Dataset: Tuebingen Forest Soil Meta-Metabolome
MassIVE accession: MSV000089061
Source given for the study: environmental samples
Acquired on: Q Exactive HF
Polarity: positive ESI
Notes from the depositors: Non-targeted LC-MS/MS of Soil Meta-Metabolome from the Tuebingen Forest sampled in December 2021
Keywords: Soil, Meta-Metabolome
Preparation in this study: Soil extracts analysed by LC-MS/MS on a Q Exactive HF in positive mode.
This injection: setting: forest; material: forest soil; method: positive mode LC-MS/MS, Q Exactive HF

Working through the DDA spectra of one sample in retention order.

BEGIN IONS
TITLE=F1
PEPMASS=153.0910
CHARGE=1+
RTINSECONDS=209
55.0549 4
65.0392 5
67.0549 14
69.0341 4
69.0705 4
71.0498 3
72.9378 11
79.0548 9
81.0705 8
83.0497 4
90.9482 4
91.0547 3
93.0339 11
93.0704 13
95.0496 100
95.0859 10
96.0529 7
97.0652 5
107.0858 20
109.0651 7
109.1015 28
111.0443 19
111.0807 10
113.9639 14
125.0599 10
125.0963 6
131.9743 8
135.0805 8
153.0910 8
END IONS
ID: Composition C9H13O2+; not identified further.
Peak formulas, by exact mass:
  55.0549: C4H7+ (loss of C5H6O2)
  65.0392: C5H5+ (loss of C4H8O2)
  67.0549: C5H7+ (loss of C4H6O2)
  79.0548: C6H7+ (loss of C3H6O2)
  81.0705: C6H9+ (loss of C3H4O2)
  93.0339: C6H5O+ (loss of C3H8O)
  93.0704: C7H9+ (loss of C2H4O2)
  95.0496: C6H7O+ (loss of C3H6O)
  95.0859: C7H11+ (loss of C2H2O2)
  97.0652: C6H9O+ (loss of C3H4O)
  107.0858: C8H11+ (loss of CH2O2)
  109.0651: C7H9O+ (loss of C2H4O)
  109.1015: C8H13+ (loss of CO2)
  111.0443: C6H7O2+ (loss of C3H6)
  111.0807: C7H11O+ (loss of C2H2O)
  125.0599: C7H9O2+ (loss of C2H4)
  125.0963: C8H13O+ (loss of CO)
  153.0910: C9H13O2+ precursor

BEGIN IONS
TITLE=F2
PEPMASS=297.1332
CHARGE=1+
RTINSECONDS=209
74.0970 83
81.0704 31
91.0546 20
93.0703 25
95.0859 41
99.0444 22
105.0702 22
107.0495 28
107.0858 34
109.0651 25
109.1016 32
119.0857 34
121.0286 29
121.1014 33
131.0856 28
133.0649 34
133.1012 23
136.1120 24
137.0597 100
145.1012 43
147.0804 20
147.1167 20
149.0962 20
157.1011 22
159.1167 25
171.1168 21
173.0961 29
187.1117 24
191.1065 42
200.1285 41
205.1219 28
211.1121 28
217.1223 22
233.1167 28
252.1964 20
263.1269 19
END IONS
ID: C15H21O6+; most likely C15H20O6 as [M+H]+. No structure assigned.
Peak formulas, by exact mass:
  81.0704: C6H9+
  91.0546: C7H7+
  93.0703: C7H9+
  95.0859: C7H11+
  99.0444: C5H7O2+
  105.0702: C8H9+
  107.0495: C7H7O+
  107.0858: C8H11+
  109.0651: C7H9O+
  109.1016: C8H13+
  119.0857: C9H11+
  121.0286: C7H5O2+
  133.0649: C9H9O+
  137.0597: C8H9O2+
  147.1167: C11H15+
  157.1011: C12H13+
  171.1168: C13H15+
  173.0961: C12H13O+
  187.1117: C13H15O+
  191.1065: C12H15O2+
  205.1219: C13H17O2+ (loss of C2H4O4)
  217.1223: C14H17O2+ (loss of CH4O4)

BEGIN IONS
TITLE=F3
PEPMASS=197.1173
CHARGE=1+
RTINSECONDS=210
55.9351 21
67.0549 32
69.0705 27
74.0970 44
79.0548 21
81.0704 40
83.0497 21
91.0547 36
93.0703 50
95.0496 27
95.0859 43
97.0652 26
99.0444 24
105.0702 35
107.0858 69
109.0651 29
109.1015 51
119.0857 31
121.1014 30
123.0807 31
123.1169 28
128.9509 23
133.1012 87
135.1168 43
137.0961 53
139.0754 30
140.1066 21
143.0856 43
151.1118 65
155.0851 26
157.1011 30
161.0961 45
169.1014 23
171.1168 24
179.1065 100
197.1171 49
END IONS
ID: C11H17O3+; most likely C11H16O3 as [M+H]+. No structure assigned.
Peak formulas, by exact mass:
  67.0549: C5H7+
  69.0705: C5H9+
  79.0548: C6H7+
  81.0704: C6H9+
  83.0497: C5H7O+
  91.0547: C7H7+
  93.0703: C7H9+
  95.0496: C6H7O+
  95.0859: C7H11+
  97.0652: C6H9O+
  99.0444: C5H7O2+ (loss of C6H10O)
  105.0702: C8H9+ (loss of C3H8O3)
  107.0858: C8H11+ (loss of C3H6O3)
  109.0651: C7H9O+ (loss of C4H8O2)
  109.1015: C8H13+ (loss of C3H4O3)
  119.0857: C9H11+ (loss of C2H6O3)
  123.1169: C9H15+ (loss of C2H2O3)
  135.1168: C10H15+ (loss of CH2O3)
  137.0961: C9H13O+ (loss of C2H4O2)
  139.0754: C8H11O2+ (loss of C3H6O)
  143.0856: C11H11+ (loss of 3 H2O)
  151.1118: C10H15O+ (loss of CH2O2)
  161.0961: C11H13O+ (loss of 2 H2O)
  179.1065: C11H15O2+ (loss of H2O)
  197.1171: C11H17O3+ precursor
